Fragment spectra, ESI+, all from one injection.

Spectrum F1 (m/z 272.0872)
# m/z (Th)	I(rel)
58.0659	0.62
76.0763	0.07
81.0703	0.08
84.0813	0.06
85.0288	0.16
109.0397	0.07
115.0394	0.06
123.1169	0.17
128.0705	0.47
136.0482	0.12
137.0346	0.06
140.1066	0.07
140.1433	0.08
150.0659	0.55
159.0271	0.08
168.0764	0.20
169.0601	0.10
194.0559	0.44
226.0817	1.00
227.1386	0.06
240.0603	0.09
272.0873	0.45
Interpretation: Likely formula C10H13N3O6 ([M+H]+, ion C10H14N3O6+). Likely class: Carboxylic acids and derivatives. Observed at 100 s.
Ranked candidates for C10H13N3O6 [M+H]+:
  O=C(O)CC(NC(Cc1cnc[nH]1)C(=O)O)C(=O)O (24%)
  not listed (76%)
Annotated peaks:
  m/z 58.0659 C3H8N+
  m/z 76.0763 C3H10NO+
  m/z 81.0703 C6H9+
  m/z 84.0813 C5H10N+
  m/z 85.0288 C4H5O2+
  m/z 109.0397 C5H5N2O+
  m/z 115.0394 C5H7O3+
  m/z 128.0705 C6H10NO2+
  m/z 137.0346 C6H5N2O2+
  m/z 140.1066 C8H14NO+
  m/z 150.0659 C7H8N3O+
  m/z 168.0764 C7H10N3O2+
  m/z 169.0601 C7H9N2O3+
  m/z 194.0559 C8H8N3O3+ (loss of C2H6O3)
  m/z 226.0817 C9H12N3O4+ (loss of CH2O2)
  m/z 272.0873 precursor

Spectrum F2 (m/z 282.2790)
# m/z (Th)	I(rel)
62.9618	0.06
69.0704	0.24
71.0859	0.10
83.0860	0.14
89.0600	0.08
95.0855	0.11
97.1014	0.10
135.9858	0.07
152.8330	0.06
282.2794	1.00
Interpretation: Composition C18H36NO+; not identified further. Observed at 19 s.
Annotated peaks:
  m/z 69.0704 C5H9+
  m/z 71.0859 C5H11+
  m/z 83.0860 C6H11+
  m/z 95.0855 C7H11+
  m/z 97.1014 C7H13+
  m/z 282.2794 precursor

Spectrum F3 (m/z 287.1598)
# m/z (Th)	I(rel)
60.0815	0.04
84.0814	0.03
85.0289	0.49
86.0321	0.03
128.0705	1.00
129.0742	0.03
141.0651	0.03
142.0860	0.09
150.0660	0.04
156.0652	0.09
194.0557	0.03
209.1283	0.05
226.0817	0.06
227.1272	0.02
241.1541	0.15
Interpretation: Likely formula C13H22N2O5 ([M+H]+, ion C13H23N2O5+). Observed at 112 s.
Annotated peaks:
  m/z 60.0815 C3H10N+
  m/z 85.0289 C4H5O2+
  m/z 128.0705 C6H10NO2+
  m/z 142.0860 C7H12NO2+
  m/z 156.0652 C7H10NO3+
  m/z 209.1283 C11H17N2O2+ (loss of C2H6O3)

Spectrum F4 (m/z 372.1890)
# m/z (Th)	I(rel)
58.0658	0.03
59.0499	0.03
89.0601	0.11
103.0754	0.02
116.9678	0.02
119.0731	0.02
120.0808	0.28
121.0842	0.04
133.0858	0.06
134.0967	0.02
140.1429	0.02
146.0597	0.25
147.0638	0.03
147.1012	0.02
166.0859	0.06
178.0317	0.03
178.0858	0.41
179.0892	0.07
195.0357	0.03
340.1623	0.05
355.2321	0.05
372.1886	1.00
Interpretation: Composition C18H27N3NaO4+; not identified further. Another ion of the same compound would help confirm this. Observed at 110 s.
Annotated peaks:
  m/z 58.0658 C3H8N+
  m/z 59.0499 C3H7O+
  m/z 120.0808 C8H10N+
  m/z 134.0967 C9H12N+
  m/z 140.1429 C9H18N+
  m/z 146.0597 C9H8NO+
  m/z 166.0859 C9H12NO2+
  m/z 178.0858 C10H12NO2+
  m/z 372.1886 precursor

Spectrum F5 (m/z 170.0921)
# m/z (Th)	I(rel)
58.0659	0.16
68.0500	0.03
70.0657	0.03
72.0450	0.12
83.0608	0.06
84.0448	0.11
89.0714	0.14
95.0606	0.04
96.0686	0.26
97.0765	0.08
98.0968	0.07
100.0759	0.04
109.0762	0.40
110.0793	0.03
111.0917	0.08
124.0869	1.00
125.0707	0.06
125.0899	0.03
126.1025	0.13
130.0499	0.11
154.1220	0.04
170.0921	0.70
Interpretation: Level 3: C7H11N3O2 | [M+H]+ | 3-methylhistidine or isomer | Cn1cncc1CC(N)C(=O)O Ambiguous: 1-Methyl-L-histidine (Cn1cnc(CC(N)C(=O)O)c1) fits too. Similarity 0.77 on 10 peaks. Observed at 98 s.
Annotated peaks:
  m/z 68.0500 C4H6N+
  m/z 83.0608 C4H7N2+ (loss of C3H5NO2)
  m/z 95.0606 C5H7N2+ (loss of C2H5NO2)
  m/z 97.0765 C5H9N2+ (loss of C2H3NO2)
  m/z 109.0762 C6H9N2+ (loss of CH3NO2)
  m/z 124.0869 C6H10N3+ (loss of CH2O2)
  m/z 125.0707 C6H9N2O+ (loss of CH3NO)
  m/z 126.1025 C6H12N3+ (loss of CO2)
  m/z 170.0921 precursor

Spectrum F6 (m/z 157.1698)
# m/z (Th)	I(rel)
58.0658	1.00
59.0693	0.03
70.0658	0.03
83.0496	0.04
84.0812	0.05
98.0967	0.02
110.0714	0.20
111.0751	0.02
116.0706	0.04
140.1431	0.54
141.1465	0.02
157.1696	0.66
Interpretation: C9H20N2, seen as [M+H]+. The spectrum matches 4-Amino-2,2,6,6-tetramethylpyridine, CC1(C)CC(N)CC(C)(C)N1 (MSI level 2). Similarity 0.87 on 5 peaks. Observed at 97 s.
Annotated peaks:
  m/z 58.0658 C3H8N+ (loss of C6H13N)
  m/z 84.0812 C5H10N+ tetrahydropyridinium (piperidine type)
  m/z 140.1431 C9H18N+ (loss of NH3)
  m/z 157.1696 precursor

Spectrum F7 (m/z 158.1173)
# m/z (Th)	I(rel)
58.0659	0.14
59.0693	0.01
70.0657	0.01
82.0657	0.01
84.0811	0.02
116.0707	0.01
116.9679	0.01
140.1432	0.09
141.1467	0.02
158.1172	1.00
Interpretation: Composition C8H16NO2+; not identified further. Observed at 97 s.
Ranked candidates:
  methyl (2S)-1,1-dimethylpyrrolidin-1-ium-2-carboxylate, COC(=O)C1CCC[N+]1(C)C as [M]+ (21%)
  N-(3-hydroxypropyl)-3-methylbut-2-enamide, CC(C)=CC(=O)NCCCO as [M+H]+ (4%)
  N-(3-hydroxypropyl)-2-methylbut-2-enamide, CC=C(C)C(=O)NCCCO as [M+H]+ (4%)
  not listed (71%)
Annotated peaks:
  m/z 58.0659 C3H8N+
  m/z 70.0657 C4H8N+ (loss of C4H8O2)
  m/z 82.0657 C5H8N+ (loss of C3H8O2)
  m/z 84.0811 C5H10N+ (loss of C3H6O2)
  m/z 116.0707 C5H10NO2+ (loss of C3H6)
  m/z 158.1172 precursor

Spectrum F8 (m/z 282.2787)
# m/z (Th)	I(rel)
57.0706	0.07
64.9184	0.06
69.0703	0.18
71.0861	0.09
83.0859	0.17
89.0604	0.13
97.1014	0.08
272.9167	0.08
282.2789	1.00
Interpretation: Composition C18H36NO+; not identified further. Observed at 67 s.
Annotated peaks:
  m/z 57.0706 C4H9+
  m/z 69.0703 C5H9+
  m/z 71.0861 C5H11+
  m/z 83.0859 C6H11+
  m/z 97.1014 C7H13+
  m/z 282.2789 precursor

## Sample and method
Organism or sample type: Homo sapiens
Instrument: Q-Exactive MS
Study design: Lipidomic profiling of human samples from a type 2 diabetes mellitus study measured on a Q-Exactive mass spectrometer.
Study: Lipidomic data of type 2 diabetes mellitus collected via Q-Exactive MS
Keywords: metabolomics
Accession: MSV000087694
